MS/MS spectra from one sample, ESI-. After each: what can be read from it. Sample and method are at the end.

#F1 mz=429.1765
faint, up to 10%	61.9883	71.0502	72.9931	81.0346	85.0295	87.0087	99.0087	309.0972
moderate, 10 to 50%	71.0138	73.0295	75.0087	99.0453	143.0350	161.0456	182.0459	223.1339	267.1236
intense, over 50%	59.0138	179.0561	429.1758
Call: Ion C20H29O10-, likely [M-H]- of C20H30O10; structure open. Estimated probability 0.97. Collision energy 27.5.
Peak formulas, by exact mass: 429.1758 precursor | 267.1236 C14H19O5- | 223.1339 C13H19O3- | 179.0561 C6H11O6- | 161.0456 C6H9O5- | 143.0350 C6H7O4- | 99.0453 C5H7O2- | 99.0087 C4H3O3- | 87.0087 C3H3O3- | 85.0295 C4H5O2- | 81.0346 C5H5O- | 75.0087 C2H3O3- | 73.0295 C3H5O2- | 72.9931 C2HO3- | 71.0502 C4H7O- | 71.0138 C3H3O2- | 59.0138 C2H3O2-

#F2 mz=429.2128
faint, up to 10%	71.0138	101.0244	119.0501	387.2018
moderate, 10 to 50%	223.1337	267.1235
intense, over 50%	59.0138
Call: Composition C21H33O9-; not identified further. Estimated probability 0.97. Collision energy 27.5.
Peak formulas, by exact mass: 223.1337 C13H19O3- | 119.0501 C8H7O- | 101.0244 C4H5O3- | 71.0138 C3H3O2- | 59.0138 C2H3O2-

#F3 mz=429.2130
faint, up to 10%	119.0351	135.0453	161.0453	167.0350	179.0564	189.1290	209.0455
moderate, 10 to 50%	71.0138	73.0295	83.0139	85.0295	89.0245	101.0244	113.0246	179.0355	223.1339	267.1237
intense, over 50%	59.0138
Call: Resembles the [M-H]- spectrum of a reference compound (CC(=CCC(COC1OC(CO)C(O)C(O)C1O)C(C)C(=O)O)CC1CC(C)C(=O)O1, m/z 445.2079); the precursor differs by -O. Ion C21H33O9-, neutral C21H34O9. The link is tentative. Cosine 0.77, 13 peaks. Collision energy 27.5.
Peak formulas, by exact mass: 119.0351 C4H7O4- | 113.0246 C5H5O3- | 101.0244 C4H5O3- | 89.0245 C3H5O3- | 85.0295 C4H5O2- | 83.0139 C4H3O2- | 73.0295 C3H5O2- | 71.0138 C3H3O2- | 59.0138 C2H3O2-

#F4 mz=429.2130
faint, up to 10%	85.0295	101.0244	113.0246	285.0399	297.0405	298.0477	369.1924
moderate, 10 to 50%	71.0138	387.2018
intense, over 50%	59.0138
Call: Ion C21H33O9-, likely [M-H]- of C21H34O9; structure open. Estimated probability 0.96. Collision energy 27.5.
Peak formulas, by exact mass: 369.1924 C19H29O7- (C2H4O2 lost) | 113.0246 C5H5O3- | 101.0244 C4H5O3- | 85.0295 C4H5O2- | 71.0138 C3H3O2- | 59.0138 C2H3O2-

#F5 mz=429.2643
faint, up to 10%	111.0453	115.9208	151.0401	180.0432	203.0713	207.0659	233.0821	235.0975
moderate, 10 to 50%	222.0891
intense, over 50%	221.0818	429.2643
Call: Ion C26H37O5-, likely [M-H]- of C26H38O5; structure open. Estimated probability 0.98. Collision energy 27.5.
Peak formulas, by exact mass: 429.2643 precursor | 235.0975 C13H15O4- | 233.0821 C13H13O4- | 221.0818 C12H13O4- | 207.0659 C11H11O4- | 203.0713 C12H11O3- | 151.0401 C8H7O3- | 111.0453 C6H7O2-
Ranked candidates for C26H38O5 [M-H]-: 0.18 C=C(C)C1CCC(C)(O)C1CC1=C(O)C(C)(CC=C(C)C)C(=O)C(C(=O)C(C)C)=C1O | 0.12 CC(C)=CCC1(C)C(=O)C(C(=O)C(C)C)=C(O)C2=C1OC(C)(C)C1CCC(C)(O)C1C2 | 0.08 C=C(C)C1CCC(C)(O)C(C2=C(O)C(C)(CC=C(C)C)C(=O)C(C(=O)C(C)C)=C2O)C1 | 0.04 C=C(C)C1CC(CC2=C(O)C(C)(CC=C(C)C)C(=O)C(C(=O)C(C)C)=C2O)C(C)(O)C1 | 0.58 other

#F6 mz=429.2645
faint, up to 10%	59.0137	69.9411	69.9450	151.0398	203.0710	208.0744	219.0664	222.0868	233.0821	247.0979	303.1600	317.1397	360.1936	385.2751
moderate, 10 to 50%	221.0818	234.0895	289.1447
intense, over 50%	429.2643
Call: Ion C26H37O5-, likely [M-H]- of C26H38O5; structure open. Estimated probability 0.99. Collision energy 27.5.
Peak formulas, by exact mass: 429.2643 precursor | 385.2751 C25H37O3- (CO2 lost) | 317.1397 C18H21O5- | 303.1600 C18H23O4- | 289.1447 C17H21O4- | 247.0979 C14H15O4- | 234.0895 C13H14O4-• | 233.0821 C13H13O4- | 221.0818 C12H13O4- | 219.0664 C12H11O4- | 208.0744 C11H12O4-• | 203.0710 C12H11O3- | 151.0398 C8H7O3- | 59.0137 C2H3O2-

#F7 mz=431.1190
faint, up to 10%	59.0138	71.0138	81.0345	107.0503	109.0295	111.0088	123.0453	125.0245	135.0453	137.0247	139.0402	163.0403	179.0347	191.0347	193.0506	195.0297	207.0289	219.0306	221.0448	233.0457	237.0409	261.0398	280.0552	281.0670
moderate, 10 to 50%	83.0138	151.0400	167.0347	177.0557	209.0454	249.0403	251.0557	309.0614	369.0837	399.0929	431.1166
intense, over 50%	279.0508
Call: Ion C18H23O12-, likely [M-H]- of C18H24O12; structure open. Estimated probability 0.98. Collision energy 27.5.
Peak formulas, by exact mass: 431.1166 precursor | 399.0929 C17H19O11- (CH4O lost) | 369.0837 C16H17O10- (C2H6O2 lost) | 309.0614 C14H13O8- | 281.0670 C13H13O7- | 279.0508 C13H11O7- | 249.0403 C12H9O6- | 237.0409 C11H9O6- | 233.0457 C12H9O5- | 219.0306 C11H7O5- | 209.0454 C10H9O5- | 195.0297 C9H7O5- | 193.0506 C10H9O4- | 191.0347 C10H7O4- | 179.0347 C9H7O4- | 177.0557 C10H9O3- | 167.0347 C8H7O4- | 163.0403 C9H7O3- | 151.0400 C8H7O3- | 139.0402 C7H7O3- | 137.0247 C7H5O3- | 135.0453 C8H7O2- | 125.0245 C6H5O3- | 123.0453 C7H7O2- | 111.0088 C5H3O3- | 109.0295 C6H5O2- | 107.0503 C7H7O- | 83.0138 C4H3O2- | 81.0345 C5H5O- | 71.0138 C3H3O2- | 59.0138 C2H3O2-

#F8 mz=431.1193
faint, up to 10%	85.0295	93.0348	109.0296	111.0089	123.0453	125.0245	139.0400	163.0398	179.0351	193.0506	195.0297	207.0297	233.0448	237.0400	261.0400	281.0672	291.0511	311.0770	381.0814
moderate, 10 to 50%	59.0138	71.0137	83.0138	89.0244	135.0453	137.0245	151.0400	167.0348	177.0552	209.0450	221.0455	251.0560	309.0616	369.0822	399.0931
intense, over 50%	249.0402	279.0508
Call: Ion C18H23O12-, likely [M-H]- of C18H24O12; structure open. Estimated probability 0.98. Collision energy 27.5.
Peak formulas, by exact mass: 399.0931 C17H19O11- (CH4O lost) | 311.0770 C14H15O8- | 309.0616 C14H13O8- | 281.0672 C13H13O7- | 279.0508 C13H11O7- | 251.0560 C12H11O6- | 249.0402 C12H9O6- | 221.0455 C11H9O5- | 207.0297 C10H7O5- | 195.0297 C9H7O5- | 193.0506 C10H9O4- | 179.0351 C9H7O4- | 177.0552 C10H9O3- | 167.0348 C8H7O4- | 163.0398 C9H7O3- | 151.0400 C8H7O3- | 139.0400 C7H7O3- | 137.0245 C7H5O3- | 135.0453 C8H7O2- | 125.0245 C6H5O3- | 123.0453 C7H7O2- | 111.0089 C5H3O3- | 109.0296 C6H5O2- | 93.0348 C6H5O- | 89.0244 C3H5O3- | 85.0295 C4H5O2- | 83.0138 C4H3O2- | 71.0137 C3H3O2- | 59.0138 C2H3O2-

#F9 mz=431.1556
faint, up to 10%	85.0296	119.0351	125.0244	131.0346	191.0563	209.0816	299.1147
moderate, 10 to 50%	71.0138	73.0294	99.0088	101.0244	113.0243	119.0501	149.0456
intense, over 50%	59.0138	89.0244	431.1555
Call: C19H28O11, seen as [M-H]-. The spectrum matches osmanthuside H, O1CC(O)(CO)C(O)C1OCC1OC(OCCc2ccc(O)cc2)C(O)C(O)C1O (MSI level 2). The isomer Darendoside A (OCC1OC(OCCc2ccc(O)cc2)C(OC2OCC(O)(CO)C2O)C(O)C1O) fits about as well. (Organic oxygen compounds / Organooxygen compounds). Collision energy 27.5.
Peak formulas, by exact mass: 431.1555 precursor | 299.1147 C14H19O7- | 191.0563 C7H11O6- | 149.0456 C5H9O5- | 131.0346 C5H7O4- | 125.0244 C6H5O3- | 119.0501 C8H7O- | 119.0351 C4H7O4- | 113.0243 C5H5O3- | 101.0244 C4H5O3- | 99.0088 C4H3O3- | 89.0244 C3H5O3- | 85.0296 C4H5O2- | 73.0294 C3H5O2- | 71.0138 C3H3O2- | 59.0138 C2H3O2-

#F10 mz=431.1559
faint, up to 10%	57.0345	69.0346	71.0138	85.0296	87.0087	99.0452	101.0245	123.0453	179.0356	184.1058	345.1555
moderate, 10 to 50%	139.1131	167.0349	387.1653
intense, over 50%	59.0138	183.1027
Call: Ion C19H27O11-, likely [M-H]- of C19H28O11; structure open. Estimated probability 0.99. Collision energy 27.5.
Peak formulas, by exact mass: 345.1555 C16H25O8- (C3H2O3 lost) | 183.1027 C10H15O3- | 179.0356 C9H7O4- | 167.0349 C8H7O4- | 139.1131 C9H15O- | 123.0453 C7H7O2- | 101.0245 C4H5O3- | 99.0452 C5H7O2- | 87.0087 C3H3O3- | 85.0296 C4H5O2- | 71.0138 C3H3O2- | 69.0346 C4H5O- | 59.0138 C2H3O2- | 57.0345 C3H5O-

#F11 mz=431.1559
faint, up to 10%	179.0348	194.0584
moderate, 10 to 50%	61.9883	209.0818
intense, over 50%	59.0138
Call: C17H24O9, seen as [M+CH3COO]-. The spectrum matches Syringin, COc1cc(C=CCO)cc(OC)c1OC1OC(CO)C(O)C(O)C1O (MSI level 2). Stereochemistry is not determined. Belongs to Organooxygen compounds. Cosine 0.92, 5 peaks. Collision energy 27.5.
Peak formulas, by exact mass: 209.0818 C11H13O4- | 59.0138 C2H3O2-

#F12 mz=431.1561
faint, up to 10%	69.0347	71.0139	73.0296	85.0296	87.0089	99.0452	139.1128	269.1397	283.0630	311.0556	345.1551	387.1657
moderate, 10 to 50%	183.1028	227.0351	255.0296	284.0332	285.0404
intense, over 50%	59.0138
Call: Ion C19H27O11-, likely [M-H]- of C19H28O11; structure open. Estimated probability 0.95. Collision energy 27.5.
Peak formulas, by exact mass: 387.1657 C18H27O9- (CO2 lost) | 269.1397 C14H21O5- | 227.0351 C13H7O4- | 183.1028 C10H15O3- | 139.1128 C9H15O- | 99.0452 C5H7O2- | 87.0089 C3H3O3- | 85.0296 C4H5O2- | 73.0296 C3H5O2- | 71.0139 C3H3O2- | 69.0347 C4H5O- | 59.0138 C2H3O2-

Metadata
Organism listed for the study: Zanthoxylum armatum
Instrument: Q Exactive
Study: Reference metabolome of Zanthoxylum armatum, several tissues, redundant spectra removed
